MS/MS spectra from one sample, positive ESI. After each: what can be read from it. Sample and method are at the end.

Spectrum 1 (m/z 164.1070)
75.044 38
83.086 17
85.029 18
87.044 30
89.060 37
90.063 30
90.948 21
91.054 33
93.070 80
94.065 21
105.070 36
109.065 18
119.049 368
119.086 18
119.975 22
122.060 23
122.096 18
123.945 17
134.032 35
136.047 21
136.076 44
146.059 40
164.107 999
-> Ion C10H14NO+, likely [M+H]+ of C10H13NO; structure open. Retention 825 s.
Peaks:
- 83.086 = C6H11+ (loss of C4H3NO)
- 91.054 = C7H7+ (loss of C3H7NO)
- 93.070 = C7H9+ (loss of C3H5NO)
- 94.065 = C6H8N+ (loss of C4H6O)
- 105.070 = C8H9+ (loss of C2H5NO)
- 109.065 = C7H9O+ (loss of C3H5N)
- 119.049 = C8H7O+ (loss of C2H7N)
- 119.086 = C9H11+ (loss of CH3NO)
- 122.060 = C7H8NO+ (loss of C3H6)
- 122.096 = C8H12N+ (loss of C2H2O)
- 136.076 = C8H10NO+ (loss of C2H4)
- 164.107 = C10H14NO+ precursor

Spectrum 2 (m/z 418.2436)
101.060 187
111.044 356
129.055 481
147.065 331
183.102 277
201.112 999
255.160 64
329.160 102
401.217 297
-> C20H32O8, [M+NH4]+: (AA-BD)2 cylic or an isomer (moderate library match). C1CCC(=O)OCCCCOC(=O)CCCCC(=O)OCCCCOC(=O)C1. Retention 826 s.
Peaks:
- 101.060 = C5H9O2+
- 111.044 = C6H7O2+
- 129.055 = C6H9O3+
- 147.065 = C6H11O4+
- 183.102 = C10H15O3+
- 201.112 = C10H17O4+
- 255.160 = C14H23O4+ (loss of C6H13NO4)
- 401.217 = C20H33O8+ (loss of NH3)

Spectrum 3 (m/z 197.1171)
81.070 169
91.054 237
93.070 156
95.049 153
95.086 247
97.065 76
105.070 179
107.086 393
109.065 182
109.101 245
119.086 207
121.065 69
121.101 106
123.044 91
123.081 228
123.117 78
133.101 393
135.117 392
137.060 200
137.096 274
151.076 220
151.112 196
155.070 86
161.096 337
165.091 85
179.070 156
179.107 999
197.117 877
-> C11H16O3, [M+H]+: Loliolide or an isomer (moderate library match). CC1(C)CC(O)CC2(C)OC(=O)C=C12. Class: Benzofurans. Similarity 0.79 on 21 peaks. Retention 826 s.
Peaks:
- 81.070 = C6H9+ (loss of C5H8O3)
- 91.054 = C7H7+ (loss of C4H10O3)
- 93.070 = C7H9+ (loss of C4H8O3)
- 95.049 = C6H7O+ (loss of C5H10O2)
- 95.086 = C7H11+ (loss of C4H6O3)
- 105.070 = C8H9+ (loss of C3H8O3)
- 107.086 = C8H11+ (loss of C3H6O3)
- 109.065 = C7H9O+ (loss of C4H8O2)
- 109.101 = C8H13+ (loss of C3H4O3)
- 119.086 = C9H11+ (loss of C2H6O3)
- 121.065 = C8H9O+ (loss of C3H8O2)
- 123.044 = C7H7O2+ (loss of C4H10O)
- 123.081 = C8H11O+ (loss of C3H6O2)
- 123.117 = C9H15+ (loss of C2H2O3)
- 133.101 = C10H13+ (loss of CH2O2 + H2O)
- 135.117 = C10H15+ (loss of CH2O3)
- 137.060 = C8H9O2+ (loss of C3H8O)
- 137.096 = C9H13O+ (loss of C2H4O2)
- 151.076 = C9H11O2+ (loss of C2H6O)
- 151.112 = C10H15O+ (loss of CH2O2)
- 161.096 = C11H13O+ (loss of 2 H2O)
- 179.107 = C11H15O2+ (loss of H2O)
- 197.117 = C11H17O3+ precursor

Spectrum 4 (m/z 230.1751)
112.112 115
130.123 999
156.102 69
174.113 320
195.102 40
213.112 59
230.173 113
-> [M+H]+ of Icaridin (C12H23NO3); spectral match. CCC(C)OC(=O)N1CCCCC1CCO A positional isomer or stereoisomer could give the same spectrum. Retention 828 s.
Peaks:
- 112.112 = C7H14N+ (loss of C5H10O3)
- 130.123 = C7H16NO+ (loss of C5H8O2)
- 156.102 = C8H14NO2+ (loss of C4H10O)
- 174.113 = C8H16NO3+ (loss of C4H8)
- 230.173 = C12H24NO3+ precursor

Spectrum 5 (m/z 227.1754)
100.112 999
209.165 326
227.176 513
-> The ion is C12H23N2O2+. Retention 829 s.
Peaks:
- 100.112 = C6H14N+ (loss of C6H9NO2)
- 209.165 = C12H21N2O+ (loss of H2O)
- 227.176 = C12H23N2O2+ precursor

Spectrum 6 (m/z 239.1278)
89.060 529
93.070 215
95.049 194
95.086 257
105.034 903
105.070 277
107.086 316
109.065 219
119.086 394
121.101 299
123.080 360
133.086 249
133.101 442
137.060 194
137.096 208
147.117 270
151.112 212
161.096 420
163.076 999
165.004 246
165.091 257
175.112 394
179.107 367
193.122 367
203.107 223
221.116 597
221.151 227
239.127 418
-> Ion C13H19O4+, likely [M+H]+ of C13H18O4; structure open. Retention 830 s.
Peaks:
- 89.060 = C4H9O2+ (loss of C9H10O2)
- 93.070 = C7H9+ (loss of C6H10O4)
- 95.049 = C6H7O+ (loss of C7H12O3)
- 95.086 = C7H11+ (loss of C6H8O4)
- 105.034 = C7H5O+ (loss of C6H14O3)
- 105.070 = C8H9+ (loss of C5H10O4)
- 107.086 = C8H11+ (loss of C5H8O4)
- 109.065 = C7H9O+ (loss of C6H10O3)
- 119.086 = C9H11+ (loss of C4H8O4)
- 121.101 = C9H13+ (loss of C4H6O4)
- 123.080 = C8H11O+ (loss of C5H8O3)
- 133.086 = C6H13O3+ (loss of C7H6O)
- 133.101 = C10H13+ (loss of C3H6O4)
- 137.060 = C8H9O2+ (loss of C5H10O2)
- 137.096 = C9H13O+ (loss of C4H6O3)
- 147.117 = C11H15+ (loss of C2H4O4)
- 151.112 = C10H15O+ (loss of C3H4O3)
- 161.096 = C11H13O+ (loss of C2H6O3)
- 163.076 = C10H11O2+ (loss of C3H8O2)
- 165.091 = C10H13O2+ (loss of C3H6O2)
- 175.112 = C12H15O+ (loss of CH2O2 + H2O)
- 179.107 = C11H15O2+ (loss of C2H4O2)
- 193.122 = C12H17O2+ (loss of CH2O2)
- 203.107 = C13H15O2+ (loss of 2 H2O)
- 221.116 = C13H17O3+ (loss of H2O)
- 239.127 = C13H19O4+ precursor

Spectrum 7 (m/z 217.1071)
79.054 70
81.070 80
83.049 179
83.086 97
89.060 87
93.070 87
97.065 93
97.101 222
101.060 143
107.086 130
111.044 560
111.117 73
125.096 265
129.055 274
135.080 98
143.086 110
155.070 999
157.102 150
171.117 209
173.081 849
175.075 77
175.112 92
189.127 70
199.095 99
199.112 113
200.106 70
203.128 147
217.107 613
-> Ion formula probably C10H17O5+. Retention 831 s.
Peaks:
- 79.054 = C6H7+ (loss of C4H10O5)
- 81.070 = C6H9+ (loss of C4H8O5)
- 83.049 = C5H7O+ (loss of C5H10O4)
- 83.086 = C6H11+ (loss of C4H6O5)
- 89.060 = C4H9O2+ (loss of C6H8O3)
- 93.070 = C7H9+ (loss of C3H8O5)
- 97.065 = C6H9O+ (loss of C4H8O4)
- 97.101 = C7H13+ (loss of C3H4O5)
- 101.060 = C5H9O2+ (loss of C5H8O3)
- 107.086 = C8H11+ (loss of C2H6O5)
- 111.044 = C6H7O2+ (loss of C4H10O3)
- 111.117 = C8H15+ (loss of C2H2O5)
- 125.096 = C8H13O+ (loss of C2H4O4)
- 129.055 = C6H9O3+ (loss of C4H8O2)
- 135.080 = C9H11O+ (loss of CH6O4)
- 155.070 = C8H11O3+ (loss of C2H6O2)
- 173.081 = C8H13O4+ (loss of C2H4O)
- 217.107 = C10H17O5+ precursor

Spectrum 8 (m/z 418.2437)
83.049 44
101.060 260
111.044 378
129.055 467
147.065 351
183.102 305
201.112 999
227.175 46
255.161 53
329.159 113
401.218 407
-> Tentative: (AA-BD)2 cylic (C20H32O8, [M+NH4]+), O=C1CCCCC(=O)OCCCCOC(=O)CCCCC(=O)OCCCCO1, or a close isomer. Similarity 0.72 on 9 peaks. Retention 832 s.
Peaks:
- 83.049 = C5H7O+
- 101.060 = C5H9O2+
- 111.044 = C6H7O2+
- 129.055 = C6H9O3+
- 147.065 = C6H11O4+
- 183.102 = C10H15O3+
- 201.112 = C10H17O4+
- 401.218 = C20H33O8+ (loss of NH3)

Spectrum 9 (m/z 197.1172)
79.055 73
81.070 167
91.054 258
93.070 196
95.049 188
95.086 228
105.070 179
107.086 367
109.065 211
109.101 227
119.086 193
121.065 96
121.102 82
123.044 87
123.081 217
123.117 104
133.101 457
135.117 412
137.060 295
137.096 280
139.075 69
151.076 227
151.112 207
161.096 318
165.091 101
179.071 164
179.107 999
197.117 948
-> [M+H]+ of C11H16O3. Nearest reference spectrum Loliolide, C1(=O)C=C2C(C)(C)CC(O)CC2(C)O1; the fit is partial, so an isomer is as likely. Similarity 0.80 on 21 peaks. Retention 833 s.
Peaks:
- 79.055 = C6H7+ (loss of C5H10O3)
- 81.070 = C6H9+ (loss of C5H8O3)
- 91.054 = C7H7+ (loss of C4H10O3)
- 93.070 = C7H9+ (loss of C4H8O3)
- 95.049 = C6H7O+ (loss of C5H10O2)
- 95.086 = C7H11+ (loss of C4H6O3)
- 105.070 = C8H9+ (loss of C3H8O3)
- 107.086 = C8H11+ (loss of C3H6O3)
- 109.065 = C7H9O+ (loss of C4H8O2)
- 109.101 = C8H13+ (loss of C3H4O3)
- 119.086 = C9H11+ (loss of C2H6O3)
- 121.065 = C8H9O+ (loss of C3H8O2)
- 123.044 = C7H7O2+ (loss of C4H10O)
- 123.081 = C8H11O+ (loss of C3H6O2)
- 123.117 = C9H15+ (loss of C2H2O3)
- 133.101 = C10H13+ (loss of CH2O2 + H2O)
- 135.117 = C10H15+ (loss of CH2O3)
- 137.060 = C8H9O2+ (loss of C3H8O)
- 137.096 = C9H13O+ (loss of C2H4O2)
- 151.076 = C9H11O2+ (loss of C2H6O)
- 151.112 = C10H15O+ (loss of CH2O2)
- 161.096 = C11H13O+ (loss of 2 H2O)
- 179.107 = C11H15O2+ (loss of H2O)
- 197.117 = C11H17O3+ precursor

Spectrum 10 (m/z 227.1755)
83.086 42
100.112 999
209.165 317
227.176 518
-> The ion is C12H23N2O2+. Retention 835 s.
Peaks:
- 83.086 = C6H11+ (loss of C6H12N2O2)
- 100.112 = C6H14N+ (loss of C6H9NO2)
- 209.165 = C12H21N2O+ (loss of H2O)
- 227.176 = C12H23N2O2+ precursor

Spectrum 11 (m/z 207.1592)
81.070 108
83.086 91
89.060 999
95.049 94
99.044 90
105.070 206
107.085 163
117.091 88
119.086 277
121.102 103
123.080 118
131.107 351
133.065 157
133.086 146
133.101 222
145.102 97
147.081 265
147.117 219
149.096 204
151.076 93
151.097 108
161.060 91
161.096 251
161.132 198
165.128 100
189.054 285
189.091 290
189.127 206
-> Ion C10H23O4+, likely [M+H]+ of C10H22O4; structure open. Retention 836 s.
Peaks:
- 81.070 = C6H9+ (loss of C4H14O4)
- 83.086 = C6H11+ (loss of C4H12O4)
- 89.060 = C4H9O2+ (loss of C6H14O2)
- 95.049 = C6H7O+ (loss of C4H16O3)
- 99.044 = C5H7O2+ (loss of C5H16O2)
- 105.070 = C8H9+ (loss of C2H14O4)
- 107.085 = C8H11+ (loss of C2H12O4)
- 117.091 = C6H13O2+ (loss of C4H10O2)
- 119.086 = C9H11+ (loss of CH12O4)
- 121.102 = C9H13+ (loss of CH10O4)
- 123.080 = C8H11O+ (loss of C2H12O3)
- 131.107 = C7H15O2+ (loss of C3H8O2)
- 133.086 = C6H13O3+ (loss of C4H10O)
- 151.097 = C6H15O4+ (loss of C4H8)

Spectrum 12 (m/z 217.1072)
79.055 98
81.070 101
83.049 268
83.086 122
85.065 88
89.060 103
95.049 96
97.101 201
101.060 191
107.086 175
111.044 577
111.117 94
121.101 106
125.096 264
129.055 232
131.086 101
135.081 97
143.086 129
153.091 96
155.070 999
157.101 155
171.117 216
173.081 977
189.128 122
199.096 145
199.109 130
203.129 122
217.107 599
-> Ion formula probably C10H17O5+. Retention 837 s.
Peaks:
- 79.055 = C6H7+ (loss of C4H10O5)
- 81.070 = C6H9+ (loss of C4H8O5)
- 83.049 = C5H7O+ (loss of C5H10O4)
- 83.086 = C6H11+ (loss of C4H6O5)
- 85.065 = C5H9O+ (loss of C5H8O4)
- 89.060 = C4H9O2+ (loss of C6H8O3)
- 95.049 = C6H7O+ (loss of C4H10O4)
- 97.101 = C7H13+ (loss of C3H4O5)
- 101.060 = C5H9O2+ (loss of C5H8O3)
- 107.086 = C8H11+ (loss of C2H6O5)
- 111.044 = C6H7O2+ (loss of C4H10O3)
- 111.117 = C8H15+ (loss of C2H2O5)
- 121.101 = C9H13+ (loss of CH4O5)
- 125.096 = C8H13O+ (loss of C2H4O4)
- 129.055 = C6H9O3+ (loss of C4H8O2)
- 135.081 = C9H11O+ (loss of CH6O4)
- 153.091 = C9H13O2+ (loss of CH2O2 + H2O)
- 155.070 = C8H11O3+ (loss of C2H6O2)
- 173.081 = C8H13O4+ (loss of C2H4O)
- 199.096 = C10H15O4+ (loss of H2O)
- 217.107 = C10H17O5+ precursor

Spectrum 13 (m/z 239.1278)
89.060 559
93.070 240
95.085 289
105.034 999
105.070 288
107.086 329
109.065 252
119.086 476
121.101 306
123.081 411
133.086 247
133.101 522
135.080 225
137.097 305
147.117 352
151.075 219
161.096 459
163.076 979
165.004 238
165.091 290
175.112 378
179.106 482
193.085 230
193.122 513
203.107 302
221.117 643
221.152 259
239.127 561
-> Ion C13H19O4+, likely [M+H]+ of C13H18O4; structure open. Retention 837 s.
Peaks:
- 89.060 = C4H9O2+ (loss of C9H10O2)
- 93.070 = C7H9+ (loss of C6H10O4)
- 95.085 = C7H11+ (loss of C6H8O4)
- 105.034 = C7H5O+ (loss of C6H14O3)
- 105.070 = C8H9+ (loss of C5H10O4)
- 107.086 = C8H11+ (loss of C5H8O4)
- 109.065 = C7H9O+ (loss of C6H10O3)
- 119.086 = C9H11+ (loss of C4H8O4)
- 121.101 = C9H13+ (loss of C4H6O4)
- 123.081 = C8H11O+ (loss of C5H8O3)
- 133.086 = C6H13O3+ (loss of C7H6O)
- 133.101 = C10H13+ (loss of C3H6O4)
- 135.080 = C9H11O+ (loss of C4H8O3)
- 137.097 = C9H13O+ (loss of C4H6O3)
- 147.117 = C11H15+ (loss of C2H4O4)
- 151.075 = C9H11O2+ (loss of C4H8O2)
- 161.096 = C11H13O+ (loss of C2H6O3)
- 163.076 = C10H11O2+ (loss of C3H8O2)
- 165.091 = C10H13O2+ (loss of C3H6O2)
- 175.112 = C12H15O+ (loss of CH2O2 + H2O)
- 179.106 = C11H15O2+ (loss of C2H4O2)
- 193.122 = C12H17O2+ (loss of CH2O2)
- 203.107 = C13H15O2+ (loss of 2 H2O)
- 221.117 = C13H17O3+ (loss of H2O)
- 239.127 = C13H19O4+ precursor

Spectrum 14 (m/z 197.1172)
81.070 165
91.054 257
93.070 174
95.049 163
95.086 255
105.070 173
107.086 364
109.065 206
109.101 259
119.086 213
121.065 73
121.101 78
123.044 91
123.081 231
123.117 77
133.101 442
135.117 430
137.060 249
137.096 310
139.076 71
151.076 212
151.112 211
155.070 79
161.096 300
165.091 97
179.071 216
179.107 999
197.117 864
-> Level 3: C11H16O3 | [M+H]+ | Loliolide or isomer | CC1(C)CC(O)CC2(C)OC(=O)C=C12. Compound class: Organoheterocyclic compounds > Benzofurans. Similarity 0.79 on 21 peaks. Retention 839 s.
Peaks:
- 81.070 = C6H9+ (loss of C5H8O3)
- 91.054 = C7H7+ (loss of C4H10O3)
- 93.070 = C7H9+ (loss of C4H8O3)
- 95.049 = C6H7O+ (loss of C5H10O2)
- 95.086 = C7H11+ (loss of C4H6O3)
- 105.070 = C8H9+ (loss of C3H8O3)
- 107.086 = C8H11+ (loss of C3H6O3)
- 109.065 = C7H9O+ (loss of C4H8O2)
- 109.101 = C8H13+ (loss of C3H4O3)
- 119.086 = C9H11+ (loss of C2H6O3)
- 121.065 = C8H9O+ (loss of C3H8O2)
- 123.044 = C7H7O2+ (loss of C4H10O)
- 123.081 = C8H11O+ (loss of C3H6O2)
- 123.117 = C9H15+ (loss of C2H2O3)
- 133.101 = C10H13+ (loss of CH2O2 + H2O)
- 135.117 = C10H15+ (loss of CH2O3)
- 137.060 = C8H9O2+ (loss of C3H8O)
- 137.096 = C9H13O+ (loss of C2H4O2)
- 151.076 = C9H11O2+ (loss of C2H6O)
- 151.112 = C10H15O+ (loss of CH2O2)
- 161.096 = C11H13O+ (loss of 2 H2O)
- 179.107 = C11H15O2+ (loss of H2O)
- 197.117 = C11H17O3+ precursor

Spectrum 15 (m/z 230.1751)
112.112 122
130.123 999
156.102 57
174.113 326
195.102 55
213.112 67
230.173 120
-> Tentative: Icaridin (C12H23NO3, [M+H]+), CCC(C)OC(=O)N1CCCCC1CCO, or a close isomer. Retention 841 s.
Peaks:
- 112.112 = C7H14N+ (loss of C5H10O3)
- 130.123 = C7H16NO+ (loss of C5H8O2)
- 156.102 = C8H14NO2+ (loss of C4H10O)
- 174.113 = C8H16NO3+ (loss of C4H8)
- 230.173 = C12H24NO3+ precursor

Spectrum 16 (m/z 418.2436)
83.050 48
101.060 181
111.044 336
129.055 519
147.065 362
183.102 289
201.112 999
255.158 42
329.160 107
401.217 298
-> Tentative: (AA-BD)2 cylic (C20H32O8, [M+NH4]+), O=C1CCCCC(=O)OCCCCOC(=O)CCCCC(=O)OCCCCO1, or a close isomer. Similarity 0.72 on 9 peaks. Retention 841 s.
Peaks:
- 83.050 = C5H7O+
- 101.060 = C5H9O2+
- 111.044 = C6H7O2+
- 129.055 = C6H9O3+
- 147.065 = C6H11O4+
- 183.102 = C10H15O3+
- 201.112 = C10H17O4+
- 255.158 = C14H23O4+ (loss of C6H13NO4)
- 401.217 = C20H33O8+ (loss of NH3)

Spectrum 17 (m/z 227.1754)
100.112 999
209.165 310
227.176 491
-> The ion is C12H23N2O2+. Retention 842 s.
Peaks:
- 100.112 = C6H14N+ (loss of C6H9NO2)
- 209.165 = C12H21N2O+ (loss of H2O)
- 227.176 = C12H23N2O2+ precursor

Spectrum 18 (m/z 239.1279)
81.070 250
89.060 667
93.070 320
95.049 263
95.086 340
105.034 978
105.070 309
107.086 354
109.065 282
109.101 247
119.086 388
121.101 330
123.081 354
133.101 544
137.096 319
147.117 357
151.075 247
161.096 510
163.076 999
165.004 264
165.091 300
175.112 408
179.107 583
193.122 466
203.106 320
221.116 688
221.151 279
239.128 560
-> Ion C13H19O4+, likely [M+H]+ of C13H18O4; structure open. Retention 844 s.
Peaks:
- 81.070 = C6H9+ (loss of C7H10O4)
- 89.060 = C4H9O2+ (loss of C9H10O2)
- 93.070 = C7H9+ (loss of C6H10O4)
- 95.049 = C6H7O+ (loss of C7H12O3)
- 95.086 = C7H11+ (loss of C6H8O4)
- 105.034 = C7H5O+ (loss of C6H14O3)
- 105.070 = C8H9+ (loss of C5H10O4)
- 107.086 = C8H11+ (loss of C5H8O4)
- 109.065 = C7H9O+ (loss of C6H10O3)
- 109.101 = C8H13+ (loss of C5H6O4)
- 119.086 = C9H11+ (loss of C4H8O4)
- 121.101 = C9H13+ (loss of C4H6O4)
- 123.081 = C8H11O+ (loss of C5H8O3)
- 133.101 = C10H13+ (loss of C3H6O4)
- 137.096 = C9H13O+ (loss of C4H6O3)
- 147.117 = C11H15+ (loss of C2H4O4)
- 151.075 = C9H11O2+ (loss of C4H8O2)
- 161.096 = C11H13O+ (loss of C2H6O3)
- 163.076 = C10H11O2+ (loss of C3H8O2)
- 165.091 = C10H13O2+ (loss of C3H6O2)
- 175.112 = C12H15O+ (loss of CH2O2 + H2O)
- 179.107 = C11H15O2+ (loss of C2H4O2)
- 193.122 = C12H17O2+ (loss of CH2O2)
- 203.106 = C13H15O2+ (loss of 2 H2O)
- 239.128 = C13H19O4+ precursor

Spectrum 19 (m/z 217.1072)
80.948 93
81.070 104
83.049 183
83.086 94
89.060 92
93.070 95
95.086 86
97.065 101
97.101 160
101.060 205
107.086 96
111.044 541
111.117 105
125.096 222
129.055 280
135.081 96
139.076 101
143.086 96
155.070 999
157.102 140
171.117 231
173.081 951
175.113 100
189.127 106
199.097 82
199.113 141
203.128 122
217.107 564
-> The ion is C10H17O5+. Retention 845 s.
Ranked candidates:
- Lactone G (AA-DEG), O=C1CCCCC(=O)OCCOCCO1 as [M+H]+ (0.20)
- bis(2-hydroxyethyl) hexanedioate, O=C(CCCCC(=O)OCCO)OCCO as [M+H-H2O]+ (0.16)
- bis(2-hydroxyethyl) 3-methylpentanedioate, CC(CC(=O)OCCO)CC(=O)OCCO as [M+H-H2O]+ (0.03)
- not listed (0.61)
Peaks:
- 81.070 = C6H9+ (loss of C4H8O5)
- 83.049 = C5H7O+ (loss of C5H10O4)
- 83.086 = C6H11+ (loss of C4H6O5)
- 89.060 = C4H9O2+ (loss of C6H8O3)
- 93.070 = C7H9+ (loss of C3H8O5)
- 95.086 = C7H11+ (loss of C3H6O5)
- 97.065 = C6H9O+ (loss of C4H8O4)
- 97.101 = C7H13+ (loss of C3H4O5)
- 101.060 = C5H9O2+ (loss of C5H8O3)
- 107.086 = C8H11+ (loss of C2H6O5)
- 111.044 = C6H7O2+ (loss of C4H10O3)
- 111.117 = C8H15+ (loss of C2H2O5)
- 125.096 = C8H13O+ (loss of C2H4O4)
- 129.055 = C6H9O3+ (loss of C4H8O2)
- 135.081 = C9H11O+ (loss of CH6O4)
- 139.076 = C8H11O2+ (loss of C2H6O3)
- 155.070 = C8H11O3+ (loss of C2H6O2)
- 173.081 = C8H13O4+ (loss of C2H4O)
- 199.097 = C10H15O4+ (loss of H2O)
- 217.107 = C10H17O5+ precursor

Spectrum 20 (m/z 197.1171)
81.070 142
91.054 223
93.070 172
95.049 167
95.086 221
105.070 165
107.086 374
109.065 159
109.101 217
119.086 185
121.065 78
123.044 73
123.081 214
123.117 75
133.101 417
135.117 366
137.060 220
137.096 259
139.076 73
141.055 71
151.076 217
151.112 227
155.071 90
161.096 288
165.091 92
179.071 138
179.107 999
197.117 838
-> Tentative: Loliolide (C11H16O3, [M+H]+), C1=C2C(C)(C)CC(O)CC2(C)OC1=O, or a close isomer. Class: Organoheterocyclic compounds / Benzofurans. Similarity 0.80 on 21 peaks. Retention 846 s.
Peaks:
- 81.070 = C6H9+ (loss of C5H8O3)
- 91.054 = C7H7+ (loss of C4H10O3)
- 93.070 = C7H9+ (loss of C4H8O3)
- 95.049 = C6H7O+ (loss of C5H10O2)
- 95.086 = C7H11+ (loss of C4H6O3)
- 105.070 = C8H9+ (loss of C3H8O3)
- 107.086 = C8H11+ (loss of C3H6O3)
- 109.065 = C7H9O+ (loss of C4H8O2)
- 109.101 = C8H13+ (loss of C3H4O3)
- 119.086 = C9H11+ (loss of C2H6O3)
- 121.065 = C8H9O+ (loss of C3H8O2)
- 123.044 = C7H7O2+ (loss of C4H10O)
- 123.081 = C8H11O+ (loss of C3H6O2)
- 123.117 = C9H15+ (loss of C2H2O3)
- 133.101 = C10H13+ (loss of CH2O2 + H2O)
- 135.117 = C10H15+ (loss of CH2O3)
- 137.060 = C8H9O2+ (loss of C3H8O)
- 137.096 = C9H13O+ (loss of C2H4O2)
- 151.076 = C9H11O2+ (loss of C2H6O)
- 151.112 = C10H15O+ (loss of CH2O2)
- 161.096 = C11H13O+ (loss of 2 H2O)
- 179.107 = C11H15O2+ (loss of H2O)
- 197.117 = C11H17O3+ precursor

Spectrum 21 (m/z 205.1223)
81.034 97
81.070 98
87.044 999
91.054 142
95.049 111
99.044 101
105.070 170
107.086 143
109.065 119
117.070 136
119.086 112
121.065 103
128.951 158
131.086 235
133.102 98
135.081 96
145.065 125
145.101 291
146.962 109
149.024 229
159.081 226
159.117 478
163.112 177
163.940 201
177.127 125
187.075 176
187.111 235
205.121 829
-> The ion is C13H17O2+. Retention 846 s.
Peaks:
- 81.034 = C5H5O+ (loss of C8H12O)
- 81.070 = C6H9+ (loss of C7H8O2)
- 87.044 = C4H7O2+ (loss of C9H10)
- 91.054 = C7H7+ (loss of C6H10O2)
- 95.049 = C6H7O+ (loss of C7H10O)
- 99.044 = C5H7O2+ (loss of C8H10)
- 105.070 = C8H9+ (loss of C5H8O2)
- 107.086 = C8H11+ (loss of C5H6O2)
- 109.065 = C7H9O+ (loss of C6H8O)
- 117.070 = C9H9+ (loss of C4H8O2)
- 119.086 = C9H11+ (loss of C4H6O2)
- 121.065 = C8H9O+ (loss of C5H8O)
- 131.086 = C10H11+ (loss of C3H6O2)
- 133.102 = C10H13+ (loss of C3H4O2)
- 135.081 = C9H11O+ (loss of C4H6O)
- 145.065 = C10H9O+ (loss of C3H8O)
- 145.101 = C11H13+ (loss of C2H4O2)
- 159.081 = C11H11O+ (loss of C2H6O)
- 159.117 = C12H15+ (loss of CH2O2)
- 163.112 = C11H15O+ (loss of C2H2O)
- 177.127 = C12H17O+ (loss of CO)
- 187.111 = C13H15O+ (loss of H2O)
- 205.121 = C13H17O2+ precursor

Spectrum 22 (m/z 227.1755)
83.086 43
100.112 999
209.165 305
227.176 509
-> The ion is C12H23N2O2+. Retention 847 s.
Peaks:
- 83.086 = C6H11+ (loss of C6H12N2O2)
- 100.112 = C6H14N+ (loss of C6H9NO2)
- 209.165 = C12H21N2O+ (loss of H2O)
- 227.176 = C12H23N2O2+ precursor

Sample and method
Source given for the study: environmental samples
Instrument: Q Exactive
Study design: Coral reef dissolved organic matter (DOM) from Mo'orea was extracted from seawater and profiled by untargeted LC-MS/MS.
Setting: coral reef, Mo'orea
Method: Q Exactive LC-MS/MS, PPL extract
Material: seawater DOM (PPL extract)
Title: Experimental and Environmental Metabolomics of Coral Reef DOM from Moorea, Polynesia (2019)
